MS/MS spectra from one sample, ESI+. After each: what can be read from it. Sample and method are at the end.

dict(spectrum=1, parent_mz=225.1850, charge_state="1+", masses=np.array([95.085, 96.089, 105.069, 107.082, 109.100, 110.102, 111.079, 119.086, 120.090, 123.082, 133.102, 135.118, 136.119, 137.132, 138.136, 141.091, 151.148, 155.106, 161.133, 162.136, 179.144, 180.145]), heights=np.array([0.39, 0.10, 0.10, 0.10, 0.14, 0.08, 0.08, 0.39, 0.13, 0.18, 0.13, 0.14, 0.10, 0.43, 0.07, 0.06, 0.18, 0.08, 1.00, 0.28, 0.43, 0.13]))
Ion formula C14H25O2+; adduct and structure open. Retention time: 389 s.
Peak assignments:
- 179.144 C12H19O+
- 161.133 C12H17+
- 155.106 C9H15O2+
- 151.148 C11H19+
- 141.091 C8H13O2+
- 137.132 C10H17+
- 135.118 C10H15+
- 119.086 C9H11+
- 105.069 C8H9+
- 95.085 C7H11+

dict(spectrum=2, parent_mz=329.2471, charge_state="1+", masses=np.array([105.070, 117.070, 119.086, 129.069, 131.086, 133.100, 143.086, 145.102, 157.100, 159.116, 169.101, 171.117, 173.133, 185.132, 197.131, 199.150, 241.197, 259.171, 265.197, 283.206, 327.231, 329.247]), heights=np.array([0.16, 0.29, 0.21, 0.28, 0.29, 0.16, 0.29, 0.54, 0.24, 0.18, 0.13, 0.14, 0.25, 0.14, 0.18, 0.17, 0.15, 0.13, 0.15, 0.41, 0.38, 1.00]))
Best ion formula, uncertain: C22H33O2+. Retention time: 433 s.
Peak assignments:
- 329.247 C22H33O2+ precursor
- 283.206 C20H27O+
- 259.171 C17H23O2+
- 197.131 C15H17+
- 185.132 C14H17+
- 173.133 C13H17+
- 171.117 C13H15+
- 169.101 C13H13+
- 159.116 C12H15+
- 157.100 C12H13+
- 145.102 C11H13+
- 143.086 C11H11+
- 133.100 C10H13+
- 131.086 C10H11+
- 129.069 C10H9+
- 119.086 C9H11+
- 117.070 C9H9+
- 105.070 C8H9+

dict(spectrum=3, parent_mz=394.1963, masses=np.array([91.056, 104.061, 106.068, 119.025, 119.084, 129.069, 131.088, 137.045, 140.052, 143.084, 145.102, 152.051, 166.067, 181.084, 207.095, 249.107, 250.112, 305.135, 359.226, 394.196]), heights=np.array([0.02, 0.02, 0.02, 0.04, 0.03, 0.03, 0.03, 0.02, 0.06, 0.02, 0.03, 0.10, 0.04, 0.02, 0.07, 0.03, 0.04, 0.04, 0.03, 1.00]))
Unknown. Retention time: 317 s.

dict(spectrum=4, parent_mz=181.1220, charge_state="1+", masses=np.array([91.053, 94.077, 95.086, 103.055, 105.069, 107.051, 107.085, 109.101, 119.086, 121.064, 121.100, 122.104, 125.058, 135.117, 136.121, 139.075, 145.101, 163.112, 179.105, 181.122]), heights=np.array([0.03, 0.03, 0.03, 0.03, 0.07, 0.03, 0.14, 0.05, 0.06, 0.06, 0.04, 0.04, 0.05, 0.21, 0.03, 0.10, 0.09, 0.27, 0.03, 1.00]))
Ion formula C11H17O2+; adduct and structure open. Retention time: 191 s.
Peak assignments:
- 181.122 C11H17O2+ precursor
- 163.112 C11H15O+
- 145.101 C11H13+
- 139.075 C8H11O2+
- 135.117 C10H15+
- 121.100 C9H13+
- 121.064 C8H9O+
- 119.086 C9H11+
- 109.101 C8H13+
- 107.085 C8H11+
- 105.069 C8H9+
- 103.055 C8H7+
- 95.086 C7H11+

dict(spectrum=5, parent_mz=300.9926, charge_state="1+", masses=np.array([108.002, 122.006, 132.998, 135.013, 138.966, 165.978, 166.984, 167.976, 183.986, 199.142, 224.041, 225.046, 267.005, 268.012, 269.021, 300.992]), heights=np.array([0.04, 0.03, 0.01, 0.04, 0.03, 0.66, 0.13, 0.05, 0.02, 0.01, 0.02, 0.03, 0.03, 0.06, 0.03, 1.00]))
C14H9N2S3+; most likely C14H8N2S3 as [M+H]+. No structure assigned. Retention time: 358 s.
Candidates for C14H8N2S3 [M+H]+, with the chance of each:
- 2-(1,3-benzothiazol-2-ylsulfanyl)-1,3-benzothiazole, c1ccc2sc(Sc3nc4ccccc4s3)nc2c1, p=0.35
- 1-isothiocyanato-4-(4-isothiocyanatophenyl)sulfanylbenzene, S=C=Nc1ccc(Sc2ccc(N=C=S)cc2)cc1, p=0.06
- not listed, p=0.59
Peak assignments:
- 300.992 C14H9N2S3+ precursor
- 269.021 C14H9N2S2+
- 165.978 C7H4NS2+
- 122.006 C6H4NS+

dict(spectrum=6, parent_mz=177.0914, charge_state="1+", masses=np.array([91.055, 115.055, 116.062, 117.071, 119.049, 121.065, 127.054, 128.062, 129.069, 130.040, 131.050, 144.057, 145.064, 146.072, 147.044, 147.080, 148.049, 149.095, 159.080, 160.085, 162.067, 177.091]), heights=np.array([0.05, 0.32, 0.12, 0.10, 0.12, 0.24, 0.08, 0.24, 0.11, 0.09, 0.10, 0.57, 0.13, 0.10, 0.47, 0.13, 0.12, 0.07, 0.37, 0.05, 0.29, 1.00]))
Ion formula C11H13O2+; adduct and structure open. Retention time: 417 s.
Peak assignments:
- 177.091 C11H13O2+ precursor
- 162.067 C10H10O2+•
- 159.080 C11H11O+
- 149.095 C10H13O+
- 147.080 C10H11O+
- 147.044 C9H7O2+
- 146.072 C10H10O+•
- 145.064 C10H9O+
- 144.057 C10H8O+•
- 131.050 C9H7O+
- 129.069 C10H9+
- 128.062 C10H8+•
- 127.054 C10H7+
- 121.065 C8H9O+
- 119.049 C8H7O+
- 117.071 C9H9+
- 116.062 C9H8+•
- 115.055 C9H7+
- 91.055 C7H7+

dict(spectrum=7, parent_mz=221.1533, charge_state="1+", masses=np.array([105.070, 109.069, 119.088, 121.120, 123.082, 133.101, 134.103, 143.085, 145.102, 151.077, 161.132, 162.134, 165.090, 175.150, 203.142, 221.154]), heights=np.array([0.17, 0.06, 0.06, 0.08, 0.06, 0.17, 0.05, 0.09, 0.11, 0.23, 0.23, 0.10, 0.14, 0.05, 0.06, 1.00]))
Ion formula C14H21O2+; adduct and structure open. Retention time: 230 s.
Peak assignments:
- 221.154 C14H21O2+ precursor
- 203.142 C14H19O+
- 165.090 C10H13O2+
- 161.132 C12H17+
- 145.102 C11H13+
- 143.085 C11H11+
- 133.101 C10H13+
- 105.070 C8H9+

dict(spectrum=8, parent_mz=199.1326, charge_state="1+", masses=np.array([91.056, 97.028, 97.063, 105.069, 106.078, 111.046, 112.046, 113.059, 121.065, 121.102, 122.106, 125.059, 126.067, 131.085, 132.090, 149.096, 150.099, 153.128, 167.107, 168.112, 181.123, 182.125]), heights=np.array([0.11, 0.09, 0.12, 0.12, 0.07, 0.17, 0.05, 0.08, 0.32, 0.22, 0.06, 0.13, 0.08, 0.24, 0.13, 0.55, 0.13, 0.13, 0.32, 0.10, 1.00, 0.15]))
Ion formula C11H19O3+; adduct and structure open. Retention time: 235 s.
Peak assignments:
- 181.123 C11H17O2+
- 167.107 C10H15O2+
- 153.128 C10H17O+
- 149.096 C10H13O+
- 131.085 C10H11+
- 125.059 C7H9O2+
- 121.102 C9H13+
- 121.065 C8H9O+
- 113.059 C6H9O2+
- 97.028 C5H5O2+

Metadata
Organism: Cyanobacteria
MS platform: maXis
Data set: Cyanobacteria Plate 32 33 34
Tags: cyanobacterial extracts
Accession: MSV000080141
